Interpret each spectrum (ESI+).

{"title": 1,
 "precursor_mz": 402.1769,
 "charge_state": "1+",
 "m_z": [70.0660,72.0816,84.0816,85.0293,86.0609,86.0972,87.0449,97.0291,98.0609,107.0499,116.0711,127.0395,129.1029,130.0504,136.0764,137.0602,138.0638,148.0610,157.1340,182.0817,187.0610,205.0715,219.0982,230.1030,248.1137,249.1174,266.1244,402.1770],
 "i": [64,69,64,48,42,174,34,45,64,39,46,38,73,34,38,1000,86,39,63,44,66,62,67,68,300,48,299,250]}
Ion C18H28NO9+, likely [M+H]+ of C18H27NO9; structure open. Estimated probability 0.96. Observed at 1.1 min.
Peak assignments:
- 402.1770 C18H28NO9+ precursor
- 266.1244 C10H20NO7+ (loss of C8H8O2)
- 248.1137 C10H18NO6+ (loss of C8H10O3)
- 230.1030 C10H16NO5+ (loss of C8H12O4)
- 205.0715 C8H13O6+ (loss of C10H15NO3)
- 187.0610 C8H11O5+
- 182.0817 C9H12NO3+
- 137.0602 C8H9O2+
- 116.0711 C5H10NO2+
- 98.0609 C5H8NO+
- 97.0291 C5H5O2+
- 86.0972 C5H12N+
- 86.0609 C4H8NO+
- 85.0293 C4H5O2+
- 84.0816 C5H10N+
- 72.0816 C4H10N+
- 70.0660 C4H8N+

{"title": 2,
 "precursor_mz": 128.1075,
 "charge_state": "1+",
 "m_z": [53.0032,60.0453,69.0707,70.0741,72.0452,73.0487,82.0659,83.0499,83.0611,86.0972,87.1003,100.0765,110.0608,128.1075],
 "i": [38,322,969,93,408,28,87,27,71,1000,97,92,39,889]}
Composition C7H14NO+; not identified further. Estimated probability 1.00. Observed at 1.2 min.
Peak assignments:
- 128.1075 C7H14NO+ precursor
- 100.0765 C5H10NO+ (loss of C2H4)
- 86.0972 C5H12N+ (loss of C2H2O)
- 82.0659 C5H8N+ (loss of C2H6O)
- 72.0452 C3H6NO+ (loss of C4H8)
- 69.0707 C5H9+ (loss of C2H5NO)
- 60.0453 C2H6NO+ (loss of C5H8)

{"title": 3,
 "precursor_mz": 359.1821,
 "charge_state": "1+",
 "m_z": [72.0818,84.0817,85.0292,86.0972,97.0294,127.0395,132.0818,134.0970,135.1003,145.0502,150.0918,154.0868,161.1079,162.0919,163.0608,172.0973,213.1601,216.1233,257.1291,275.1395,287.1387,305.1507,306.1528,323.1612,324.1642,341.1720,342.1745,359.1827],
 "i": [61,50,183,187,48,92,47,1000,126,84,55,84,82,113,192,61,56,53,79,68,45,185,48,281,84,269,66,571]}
Composition C16H27N2O7+; not identified further. Estimated probability 0.97. Observed at 1.2 min.
Peak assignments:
- 359.1827 C16H27N2O7+ precursor
- 341.1720 C16H25N2O6+ (loss of H2O)
- 323.1612 C16H23N2O5+ (loss of 2 H2O)
- 305.1507 C16H21N2O4+ (loss of 3 H2O)
- 275.1395 C15H19N2O3+ (loss of CH8O4)
- 257.1291 C15H17N2O2+ (loss of CH10O5)
- 216.1233 C10H18NO4+ (loss of C6H9NO3)
- 213.1601 C11H21N2O2+ (loss of C5H6O5)
- 172.0973 C8H14NO3+ (loss of C8H13NO4)
- 163.0608 C6H11O5+ (loss of C10H16N2O2)
- 162.0919 C10H12NO+ (loss of C6H15NO6)
- 161.1079 C10H13N2+ (loss of C6H14O7)
- 154.0868 C8H12NO2+
- 150.0918 C9H12NO+
- 145.0502 C6H9O4+
- 134.0970 C9H12N+
- 132.0818 C9H10N+
- 127.0395 C6H7O3+
- 97.0294 C5H5O2+
- 86.0972 C5H12N+
- 85.0292 C4H5O2+
- 84.0817 C5H10N+
- 72.0818 C4H10N+

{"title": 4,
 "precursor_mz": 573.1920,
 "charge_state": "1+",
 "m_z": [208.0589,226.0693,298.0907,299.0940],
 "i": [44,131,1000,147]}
Ion C22H34N2NaO14+, likely [2M+Na]+ of C11H17NO7; structure open. Another ion of the same compound would help confirm this. Estimated probability 0.92. Observed at 1.1 min.
Peak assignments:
- 298.0907 C11H17NNaO7+
- 226.0693 C8H13NNaO5+
- 208.0589 C8H11NNaO4+

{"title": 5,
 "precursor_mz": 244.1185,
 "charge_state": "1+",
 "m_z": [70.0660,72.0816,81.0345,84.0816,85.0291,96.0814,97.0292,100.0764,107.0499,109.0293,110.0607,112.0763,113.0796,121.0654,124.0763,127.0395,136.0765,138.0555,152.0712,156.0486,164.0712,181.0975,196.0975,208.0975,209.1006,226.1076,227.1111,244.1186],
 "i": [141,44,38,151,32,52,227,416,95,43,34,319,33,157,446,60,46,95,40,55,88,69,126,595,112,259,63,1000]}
Composition C11H18NO5+; not identified further. Estimated probability 0.99. Observed at 1.0 min.
Peak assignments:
- 244.1186 C11H18NO5+ precursor
- 208.0975 C11H14NO3+ (loss of 2 H2O)
- 196.0975 C10H14NO3+ (loss of CH4O2)
- 164.0712 C9H10NO2+ (loss of C2H8O3)
- 152.0712 C8H10NO2+ (loss of C3H8O3)
- 138.0555 C7H8NO2+ (loss of C4H10O3)
- 136.0765 C8H10NO+ (loss of C3H8O4)
- 127.0395 C6H7O3+ (loss of C5H11NO2)
- 124.0763 C7H10NO+ (loss of C4H8O4)
- 121.0654 C8H9O+ (loss of C3H9NO4)
- 112.0763 C6H10NO+ (loss of C5H8O4)
- 110.0607 C6H8NO+ (loss of C5H10O4)
- 109.0293 C6H5O2+ (loss of C5H13NO3)
- 107.0499 C7H7O+ (loss of C4H11NO4)
- 100.0764 C5H10NO+ (loss of C6H8O4)
- 97.0292 C5H5O2+ (loss of C6H13NO3)
- 96.0814 C6H10N+ (loss of C5H8O5)
- 85.0291 C4H5O2+ (loss of C7H13NO3)
- 84.0816 C5H10N+ (loss of C6H8O5)
- 81.0345 C5H5O+ (loss of C6H13NO4)
- 72.0816 C4H10N+ (loss of C7H8O5)
- 70.0660 C4H8N+ (loss of C7H10O5)

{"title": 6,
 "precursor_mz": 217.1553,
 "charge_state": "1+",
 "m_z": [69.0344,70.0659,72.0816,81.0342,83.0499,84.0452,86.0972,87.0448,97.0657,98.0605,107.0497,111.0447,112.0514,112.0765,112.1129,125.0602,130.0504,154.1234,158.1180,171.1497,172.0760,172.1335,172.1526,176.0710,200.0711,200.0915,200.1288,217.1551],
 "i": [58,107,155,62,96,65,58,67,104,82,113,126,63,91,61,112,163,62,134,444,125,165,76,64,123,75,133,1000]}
Ion C10H21N2O3+, likely [M+H]+ of C10H20N2O3; structure open. Estimated probability 0.92. Observed at 1.2 min.
Peak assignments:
- 217.1551 C10H21N2O3+ precursor
- 200.1288 C10H18NO3+ (loss of NH3)
- 172.1335 C9H18NO2+ (loss of CH3NO)
- 171.1497 C9H19N2O+ (loss of CH2O2)
- 158.1180 C8H16NO2+ (loss of C2H5NO)
- 154.1234 C9H16NO+ (loss of CH5NO2)
- 130.0504 C5H8NO3+ (loss of C5H13N)
- 125.0602 C7H9O2+ (loss of C3H12N2O)
- 112.1129 C7H14N+ (loss of C3H7NO3)
- 112.0765 C6H10NO+ (loss of C4H11NO2)
- 111.0447 C6H7O2+ (loss of C4H14N2O)
- 107.0497 C7H7O+ (loss of C3H14N2O2)
- 98.0605 C5H8NO+ (loss of C5H13NO2)
- 97.0657 C6H9O+ (loss of C4H12N2O2)
- 87.0448 C4H7O2+ (loss of C6H14N2O)
- 86.0972 C5H12N+ (loss of C5H9NO3)
- 84.0452 C4H6NO+ (loss of C6H15NO2)
- 83.0499 C5H7O+ (loss of C5H14N2O2)
- 81.0342 C5H5O+ (loss of C5H16N2O2)
- 72.0816 C4H10N+ (loss of C6H11NO3)
- 70.0659 C4H8N+ (loss of C6H13NO3)
- 69.0344 C4H5O+ (loss of C6H16N2O2)
Candidates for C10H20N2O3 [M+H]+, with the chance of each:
- 6-(4-aminobutylamino)-6-oxohexanoic acid, NCCCCNC(=O)CCCCC(=O)O (in silico) (7%)
- 5-(4-aminobutylamino)-3-methyl-5-oxopentanoic acid, CC(CC(=O)O)CC(=O)NCCCCN (3%)
- none of these (90%)

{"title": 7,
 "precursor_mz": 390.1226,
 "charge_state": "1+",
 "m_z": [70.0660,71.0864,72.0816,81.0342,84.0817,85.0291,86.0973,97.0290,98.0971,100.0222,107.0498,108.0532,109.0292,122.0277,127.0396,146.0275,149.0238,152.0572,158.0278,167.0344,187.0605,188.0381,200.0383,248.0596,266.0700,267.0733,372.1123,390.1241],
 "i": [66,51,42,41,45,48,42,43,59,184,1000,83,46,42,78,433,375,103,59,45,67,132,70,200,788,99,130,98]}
Ion C16H24NO8S+, likely [M+H]+ of C16H23NO8S; structure open. Estimated probability 0.96. Observed at 1.2 min.
Peak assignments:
- 390.1241 C16H24NO8S+ precursor
- 372.1123 C16H22NO7S+ (loss of H2O)
- 266.0700 C9H16NO6S+ (loss of C7H8O2)
- 248.0596 C9H14NO5S+ (loss of C7H10O3)
- 200.0383 C8H10NO3S+ (loss of C8H14O5)
- 188.0381 C7H10NO3S+
- 187.0605 C8H11O5+
- 167.0344 C8H7O4+
- 158.0278 C6H8NO2S+
- 149.0238 C8H5O3+
- 146.0275 C5H8NO2S+
- 127.0396 C6H7O3+
- 122.0277 C3H8NO2S+
- 109.0292 C6H5O2+
- 107.0498 C7H7O+
- 100.0222 C4H6NS+
- 98.0971 C6H12N+
- 97.0290 C5H5O2+
- 86.0973 C5H12N+
- 85.0291 C4H5O2+
- 84.0817 C5H10N+
- 81.0342 C5H5O+
- 72.0816 C4H10N+
- 71.0864 C5H11+
- 70.0660 C4H8N+

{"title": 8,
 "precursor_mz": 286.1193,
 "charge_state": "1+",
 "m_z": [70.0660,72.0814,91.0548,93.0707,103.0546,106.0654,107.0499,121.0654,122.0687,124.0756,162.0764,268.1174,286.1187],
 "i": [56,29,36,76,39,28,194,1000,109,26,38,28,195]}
Ion formula probably C15H16N3O3+. Estimated probability 0.86. Observed at 1.0 min.
Peak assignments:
- 286.1187 C15H16N3O3+ precursor
- 121.0654 C8H9O+ (loss of C7H7N3O2)
- 107.0499 C7H7O+ (loss of C8H9N3O2)
- 93.0707 C7H9+ (loss of C8H7N3O3)
- 70.0660 C4H8N+

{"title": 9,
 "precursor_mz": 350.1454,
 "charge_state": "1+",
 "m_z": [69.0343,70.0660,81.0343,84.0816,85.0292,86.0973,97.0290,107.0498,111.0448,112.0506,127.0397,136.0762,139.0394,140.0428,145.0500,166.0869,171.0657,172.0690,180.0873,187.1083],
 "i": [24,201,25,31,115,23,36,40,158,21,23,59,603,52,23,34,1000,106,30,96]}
Composition C14H24NO9+; not identified further. Class: Organooxygen compounds. Estimated probability 1.00. Observed at 1.1 min.
Peak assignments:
- 171.0657 C8H11O4+ (loss of C6H13NO5)
- 139.0394 C7H7O3+
- 111.0448 C6H7O2+
- 85.0292 C4H5O2+

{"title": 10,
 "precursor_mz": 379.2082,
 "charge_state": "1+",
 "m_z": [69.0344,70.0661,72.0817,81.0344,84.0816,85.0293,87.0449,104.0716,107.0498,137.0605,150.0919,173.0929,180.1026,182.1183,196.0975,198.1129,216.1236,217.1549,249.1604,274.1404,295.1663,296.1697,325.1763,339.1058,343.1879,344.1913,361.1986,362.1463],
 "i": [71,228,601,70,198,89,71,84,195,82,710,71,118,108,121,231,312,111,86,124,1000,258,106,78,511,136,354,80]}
Ion C16H31N2O8+, likely [M+H]+ of C16H30N2O8; structure open. Class: Carboxylic acids and derivatives. Estimated probability 0.97. Observed at 1.0 min.
Peak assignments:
- 361.1986 C16H29N2O7+ (loss of H2O)
- 343.1879 C16H27N2O6+ (loss of 2 H2O)
- 295.1663 C15H23N2O4+ (loss of CH8O4)
- 249.1604 C14H21N2O2+ (loss of C2H10O6)
- 217.1549 C10H21N2O3+ (loss of C6H10O5)
- 216.1236 C10H18NO4+ (loss of C6H13NO4)
- 198.1129 C10H16NO3+ (loss of C6H15NO5)
- 196.0975 C10H14NO3+ (loss of C6H17NO5)
- 182.1183 C10H16NO2+ (loss of C6H15NO6)
- 180.1026 C10H14NO2+ (loss of C6H17NO6)
- 173.0929 C7H13N2O3+
- 150.0919 C9H12NO+
- 137.0605 C8H9O2+
- 107.0498 C7H7O+
- 104.0716 C4H10NO2+
- 87.0449 C4H7O2+
- 85.0293 C4H5O2+
- 84.0816 C5H10N+
- 81.0344 C5H5O+
- 72.0817 C4H10N+
- 70.0661 C4H8N+
- 69.0344 C4H5O+
Candidates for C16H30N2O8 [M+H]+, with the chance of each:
- CC(C)C(NC(=O)C(NCC(=O)C(O)C(O)C(O)CO)C(C)C)C(=O)O (in silico) (12%)
- CC(C)C(NC(=O)C(NCC1(O)OC(CO)C(O)C1O)C(C)C)C(=O)O (in silico) (4%)
- none of these (84%)

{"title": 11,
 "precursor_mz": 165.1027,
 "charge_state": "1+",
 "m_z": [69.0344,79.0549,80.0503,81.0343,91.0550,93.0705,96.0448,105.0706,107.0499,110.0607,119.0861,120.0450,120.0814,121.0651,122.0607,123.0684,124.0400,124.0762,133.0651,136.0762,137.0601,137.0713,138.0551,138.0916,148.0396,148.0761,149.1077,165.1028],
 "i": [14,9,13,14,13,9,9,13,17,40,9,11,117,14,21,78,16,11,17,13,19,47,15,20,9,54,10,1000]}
Composition C9H13N2O+; not identified further. Estimated probability 1.00. Observed at 1.1 min.
Peak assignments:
- 165.1028 C9H13N2O+ precursor
- 148.0761 C9H10NO+ (loss of NH3)
- 138.0916 C8H12NO+ (loss of HCN)
- 137.0713 C7H9N2O+ (loss of C2H4)
- 136.0762 C8H10NO+ (loss of CH3N)
- 124.0762 C7H10NO+ (loss of C2H3N)
- 123.0684 C7H9NO+•
- 122.0607 C7H8NO+ (loss of C2H5N)
- 121.0651 C8H9O+ (loss of CH4N2)
- 120.0814 C8H10N+ (loss of CH3NO)
- 120.0450 C7H6NO+ (loss of C2H7N)
- 110.0607 C6H8NO+ (loss of C3H5N)
- 107.0499 C7H7O+ (loss of C2H6N2)
- 105.0706 C8H9+ (loss of CH4N2O)
- 96.0448 C5H6NO+ (loss of C4H7N)
- 93.0705 C7H9+ (loss of C2H4N2O)
- 91.0550 C7H7+ (loss of C2H6N2O)
- 81.0343 C5H5O+ (loss of C4H8N2)
- 80.0503 C5H6N+ (loss of C4H7NO)
- 79.0549 C6H7+ (loss of C3H6N2O)
- 69.0344 C4H5O+ (loss of C5H8N2)

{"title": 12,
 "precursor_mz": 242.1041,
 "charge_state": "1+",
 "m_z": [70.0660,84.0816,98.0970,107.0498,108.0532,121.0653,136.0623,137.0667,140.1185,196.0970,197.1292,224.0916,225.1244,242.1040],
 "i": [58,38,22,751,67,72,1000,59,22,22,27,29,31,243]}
Composition C12H12N5O+; not identified further. Estimated probability 0.98. Observed at 1.1 min.
Peak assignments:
- 242.1040 C12H12N5O+ precursor
- 136.0623 C5H6N5+ (loss of C7H6O)
- 121.0653 C8H9O+ (loss of C4H3N5)
- 107.0498 C7H7O+ (loss of C5H5N5)
- 70.0660 C4H8N+ (loss of C8H4N4O)

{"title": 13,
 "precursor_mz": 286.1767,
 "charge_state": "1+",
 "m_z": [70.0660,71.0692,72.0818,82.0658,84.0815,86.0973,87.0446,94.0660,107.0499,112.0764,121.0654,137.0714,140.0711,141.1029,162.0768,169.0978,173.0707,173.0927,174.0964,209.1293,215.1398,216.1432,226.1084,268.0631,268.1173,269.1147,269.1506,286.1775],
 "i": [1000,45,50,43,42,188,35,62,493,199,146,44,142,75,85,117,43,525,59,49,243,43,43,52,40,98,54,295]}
Ion C13H24N3O4+, likely [M+H]+ of C13H23N3O4; structure open. Estimated probability 0.98. Observed at 1.1 min.
Peak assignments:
- 286.1775 C13H24N3O4+ precursor
- 269.1506 C13H21N2O4+ (loss of NH3)
- 226.1084 C11H16NO4+ (loss of C2H8N2)
- 215.1398 C10H19N2O3+ (loss of C3H5NO)
- 209.1293 C11H17N2O2+ (loss of C2H7NO2)
- 173.0927 C7H13N2O3+ (loss of C6H11NO)
- 169.0978 C8H13N2O2+ (loss of C5H11NO2)
- 162.0768 C6H12NO4+ (loss of C7H12N2)
- 141.1029 C7H13N2O+ (loss of C6H11NO3)
- 140.0711 C7H10NO2+ (loss of C6H14N2O2)
- 137.0714 C7H9N2O+ (loss of C6H15NO3)
- 121.0654 C8H9O+ (loss of C5H15N3O3)
- 112.0764 C6H10NO+ (loss of C7H14N2O3)
- 107.0499 C7H7O+ (loss of C6H17N3O3)
- 94.0660 C6H8N+ (loss of C7H16N2O4)
- 86.0973 C5H12N+
- 84.0815 C5H10N+
- 82.0658 C5H8N+
- 72.0818 C4H10N+
- 70.0660 C4H8N+

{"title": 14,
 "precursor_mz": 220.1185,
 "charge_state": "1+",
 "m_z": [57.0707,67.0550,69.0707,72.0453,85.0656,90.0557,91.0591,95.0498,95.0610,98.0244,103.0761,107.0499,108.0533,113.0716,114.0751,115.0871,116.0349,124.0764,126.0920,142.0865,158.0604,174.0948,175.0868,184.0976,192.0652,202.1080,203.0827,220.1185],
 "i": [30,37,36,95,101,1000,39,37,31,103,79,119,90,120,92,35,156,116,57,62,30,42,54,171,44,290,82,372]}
Composition C9H18NO5+; not identified further. Estimated probability 1.00. Observed at 1.0 min.
Peak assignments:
- 220.1185 C9H18NO5+ precursor
- 202.1080 C9H16NO4+ (loss of H2O)
- 184.0976 C9H14NO3+ (loss of 2 H2O)
- 142.0865 C7H12NO2+ (loss of C2H6O3)
- 126.0920 C7H12NO+ (loss of C2H6O4)
- 124.0764 C7H10NO+ (loss of C2H8O4)
- 116.0349 C4H6NO3+ (loss of C5H12O2)
- 107.0499 C7H7O+ (loss of C2H11NO4)
- 103.0761 C5H11O2+ (loss of C4H7NO3)
- 98.0244 C4H4NO2+ (loss of C5H14O3)
- 90.0557 C3H8NO2+ (loss of C6H10O3)
- 85.0656 C5H9O+ (loss of C4H9NO4)
- 72.0453 C3H6NO+ (loss of C6H12O4)

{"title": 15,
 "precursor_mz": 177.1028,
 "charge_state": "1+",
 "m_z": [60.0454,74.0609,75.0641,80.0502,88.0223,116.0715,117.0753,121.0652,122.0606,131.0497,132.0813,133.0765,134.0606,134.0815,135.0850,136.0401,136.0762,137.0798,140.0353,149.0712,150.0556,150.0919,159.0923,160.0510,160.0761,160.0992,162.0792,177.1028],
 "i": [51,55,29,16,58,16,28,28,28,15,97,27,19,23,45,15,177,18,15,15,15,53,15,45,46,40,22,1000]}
Composition C10H13N2O+; not identified further. Estimated probability 0.97. Observed at 1.1 min.
Peak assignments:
- 177.1028 C10H13N2O+ precursor
- 162.0792 C9H10N2O+•
- 160.0761 C10H10NO+ (loss of NH3)
- 159.0923 C10H11N2+ (loss of H2O)
- 150.0919 C9H12NO+ (loss of HCN)
- 149.0712 C8H9N2O+ (loss of C2H4)
- 136.0762 C8H10NO+ (loss of C2H3N)
- 134.0606 C8H8NO+ (loss of C2H5N)
- 133.0765 C8H9N2+ (loss of C2H4O)
- 132.0813 C9H10N+ (loss of CH3NO)
- 131.0497 C9H7O+ (loss of CH6N2)
- 122.0606 C7H8NO+ (loss of C3H5N)
- 121.0652 C8H9O+ (loss of C2H4N2)
- 80.0502 C5H6N+ (loss of C5H7NO)
- 74.0609 C3H8NO+ (loss of C7H5N)
- 60.0454 C2H6NO+ (loss of C8H7N)

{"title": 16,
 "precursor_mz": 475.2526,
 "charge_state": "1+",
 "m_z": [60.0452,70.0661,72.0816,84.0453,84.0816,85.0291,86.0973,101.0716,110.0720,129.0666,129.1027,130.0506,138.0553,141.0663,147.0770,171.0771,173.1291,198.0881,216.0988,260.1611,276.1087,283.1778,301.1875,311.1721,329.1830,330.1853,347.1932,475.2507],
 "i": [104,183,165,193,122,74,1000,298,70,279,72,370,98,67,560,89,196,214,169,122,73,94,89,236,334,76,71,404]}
Ion C19H35N6O8+, likely [M+H]+ of C19H34N6O8; structure open. Estimated probability 0.99. Observed at 1.1 min.
Peak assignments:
- 475.2507 C19H35N6O8+ precursor
- 329.1830 C14H25N4O5+ (loss of C5H10N2O3)
- 283.1778 C13H23N4O3+ (loss of C6H12N2O5)
- 276.1087 C11H18NO7+ (loss of C8H17N5O)
- 260.1611 C11H22N3O4+
- 216.0988 C8H14N3O4+
- 198.0881 C8H12N3O3+
- 173.1291 C8H17N2O2+
- 171.0771 C7H11N2O3+
- 147.0770 C5H11N2O3+
- 141.0663 C6H9N2O2+
- 138.0553 C7H8NO2+
- 130.0506 C5H8NO3+
- 129.1027 C6H13N2O+
- 129.0666 C5H9N2O2+
- 110.0720 C5H8N3+
- 101.0716 C4H9N2O+
- 86.0973 C5H12N+
- 85.0291 C4H5O2+
- 84.0816 C5H10N+
- 84.0453 C4H6NO+
- 72.0816 C4H10N+
- 70.0661 C4H8N+
- 60.0452 C2H6NO+

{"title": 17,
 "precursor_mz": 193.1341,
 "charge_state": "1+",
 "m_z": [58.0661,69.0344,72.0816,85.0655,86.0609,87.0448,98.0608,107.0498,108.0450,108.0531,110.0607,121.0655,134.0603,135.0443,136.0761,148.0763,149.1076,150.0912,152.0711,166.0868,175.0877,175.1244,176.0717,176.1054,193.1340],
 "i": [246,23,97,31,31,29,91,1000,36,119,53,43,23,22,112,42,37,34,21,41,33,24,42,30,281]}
Ion C11H17N2O+, likely [M+H]+ of C11H16N2O; structure open. Estimated probability 0.81. Observed at 1.1 min.
Peak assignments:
- 193.1340 C11H17N2O+ precursor
- 148.0763 C9H10NO+ (loss of C2H7N)
- 136.0761 C8H10NO+ (loss of C3H7N)
- 121.0655 C8H9O+ (loss of C3H8N2)
- 110.0607 C6H8NO+ (loss of C5H9N)
- 107.0498 C7H7O+ (loss of C4H10N2)
- 98.0608 C5H8NO+ (loss of C6H9N)
- 72.0816 C4H10N+ (loss of C7H7NO)
- 58.0661 C3H8N+ (loss of C8H9NO)

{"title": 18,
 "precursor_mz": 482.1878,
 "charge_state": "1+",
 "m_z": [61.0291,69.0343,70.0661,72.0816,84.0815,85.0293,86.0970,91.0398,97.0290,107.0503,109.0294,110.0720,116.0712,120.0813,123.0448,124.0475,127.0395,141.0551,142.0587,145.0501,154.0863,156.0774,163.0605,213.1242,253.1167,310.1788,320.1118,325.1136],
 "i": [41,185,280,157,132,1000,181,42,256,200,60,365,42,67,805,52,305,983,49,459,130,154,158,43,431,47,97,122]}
Composition C19H32NO13+; not identified further. Class: Organooxygen compounds. Estimated probability 0.98. Observed at 1.0 min.
Peak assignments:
- 163.0605 C6H11O5+
- 154.0863 C8H12NO2+
- 145.0501 C6H9O4+
- 141.0551 C7H9O3+
- 127.0395 C6H7O3+
- 123.0448 C7H7O2+
- 109.0294 C6H5O2+
- 107.0503 C7H7O+
- 97.0290 C5H5O2+
- 91.0398 C3H7O3+
- 85.0293 C4H5O2+
- 69.0343 C4H5O+
- 61.0291 C2H5O2+

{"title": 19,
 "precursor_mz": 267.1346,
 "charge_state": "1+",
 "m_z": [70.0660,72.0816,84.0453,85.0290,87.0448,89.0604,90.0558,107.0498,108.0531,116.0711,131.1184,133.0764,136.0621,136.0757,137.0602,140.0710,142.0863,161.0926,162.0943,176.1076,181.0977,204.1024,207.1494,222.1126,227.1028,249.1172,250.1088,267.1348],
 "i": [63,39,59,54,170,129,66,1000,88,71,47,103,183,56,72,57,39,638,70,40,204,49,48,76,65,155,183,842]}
Ion C13H19N2O4+, likely [M+H]+ of C13H18N2O4; structure open. Estimated probability 0.95. Observed at 1.2 min.
Peak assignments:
- 267.1348 C13H19N2O4+ precursor
- 250.1088 C13H16NO4+ (loss of NH3)
- 204.1024 C12H14NO2+ (loss of CH5NO2)
- 181.0977 C9H13N2O2+ (loss of C4H6O2)
- 161.0926 C6H13N2O3+ (loss of C7H6O)
- 140.0710 C7H10NO2+ (loss of C6H9NO2)
- 137.0602 C8H9O2+ (loss of C5H10N2O2)
- 136.0757 C8H10NO+ (loss of C5H9NO3)
- 136.0621 C4H10NO4+ (loss of C9H9N)
- 133.0764 C8H9N2+ (loss of C5H10O4)
- 131.1184 C6H15N2O+ (loss of C7H4O3)
- 116.0711 C5H10NO2+ (loss of C8H9NO2)
- 107.0498 C7H7O+ (loss of C6H12N2O3)
- 90.0558 C3H8NO2+ (loss of C10H11NO2)
- 89.0604 C4H9O2+ (loss of C9H10N2O2)
- 87.0448 C4H7O2+ (loss of C9H12N2O2)
- 85.0290 C4H5O2+ (loss of C9H14N2O2)
- 84.0453 C4H6NO+ (loss of C9H13NO3)
- 70.0660 C4H8N+ (loss of C9H11NO4)

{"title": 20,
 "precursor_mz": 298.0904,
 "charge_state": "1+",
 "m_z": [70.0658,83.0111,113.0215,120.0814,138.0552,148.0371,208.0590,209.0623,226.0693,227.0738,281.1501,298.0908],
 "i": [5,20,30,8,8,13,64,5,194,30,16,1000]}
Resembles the [M+Na]+ spectrum of N-Acetylmuramic Acid (CC(=O)NC1C(O)OC(CO)C(O)C1OC(C)C(=O)O, m/z 316.1003); the precursor differs by -H2O. Ion formula C11H17NNaO7+. Treat the relationship as a lead only. Observed at 1.1 min.
Peak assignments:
- 298.0908 C11H17NNaO7+ precursor
- 226.0693 C8H13NNaO5+ (loss of C3H4O2)
- 208.0590 C8H11NNaO4+ (loss of C3H6O3)
- 148.0371 C6H7NNaO2+ (loss of C5H10O5)
- 138.0552 C7H8NO2+ (loss of C4H9NaO5)
- 113.0215 C3H6NaO3+ (loss of C8H11NO4)
- 83.0111 C2H4NaO2+
- 70.0658 C4H8N+

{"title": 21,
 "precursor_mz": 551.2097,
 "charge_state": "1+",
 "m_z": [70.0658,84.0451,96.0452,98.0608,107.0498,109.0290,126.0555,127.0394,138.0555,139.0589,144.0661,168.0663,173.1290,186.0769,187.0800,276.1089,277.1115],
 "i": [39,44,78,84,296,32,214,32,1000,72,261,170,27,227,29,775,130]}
Composition C22H35N2O14+; not identified further. Estimated probability 0.94. Observed at 1.1 min.
Peak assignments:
- 276.1089 C11H18NO7+
- 186.0769 C8H12NO4+
- 168.0663 C8H10NO3+
- 144.0661 C6H10NO3+
- 138.0555 C7H8NO2+
- 126.0555 C6H8NO2+
- 107.0498 C7H7O+
- 98.0608 C5H8NO+
- 96.0452 C5H6NO+
- 84.0451 C4H6NO+

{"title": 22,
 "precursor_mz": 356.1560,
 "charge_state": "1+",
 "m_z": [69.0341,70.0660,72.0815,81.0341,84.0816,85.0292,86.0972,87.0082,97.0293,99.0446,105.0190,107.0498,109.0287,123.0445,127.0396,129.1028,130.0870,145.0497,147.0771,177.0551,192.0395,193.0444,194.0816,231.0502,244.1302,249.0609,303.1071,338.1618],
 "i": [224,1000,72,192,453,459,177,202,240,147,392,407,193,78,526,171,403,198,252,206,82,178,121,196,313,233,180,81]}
Composition C13H26NO10+; not identified further. Estimated probability 0.96. Observed at 1.1 min.
Peak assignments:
- 194.0816 C10H12NO3+ (loss of C3H14O7)
- 177.0551 C10H9O3+ (loss of C3H17NO7)
- 145.0497 C6H9O4+
- 127.0396 C6H7O3+
- 123.0445 C7H7O2+
- 109.0287 C6H5O2+
- 107.0498 C7H7O+
- 105.0190 C3H5O4+
- 99.0446 C5H7O2+
- 97.0293 C5H5O2+
- 87.0082 C3H3O3+
- 85.0292 C4H5O2+
- 81.0341 C5H5O+
- 69.0341 C4H5O+

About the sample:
Sample origin: Cyrtopodium glutiniferum
Acquired on: Q Exactive Plus
Preparation in this study: Orchid extracts analysed on a Q Exactive Plus mass spectrometer.
Project: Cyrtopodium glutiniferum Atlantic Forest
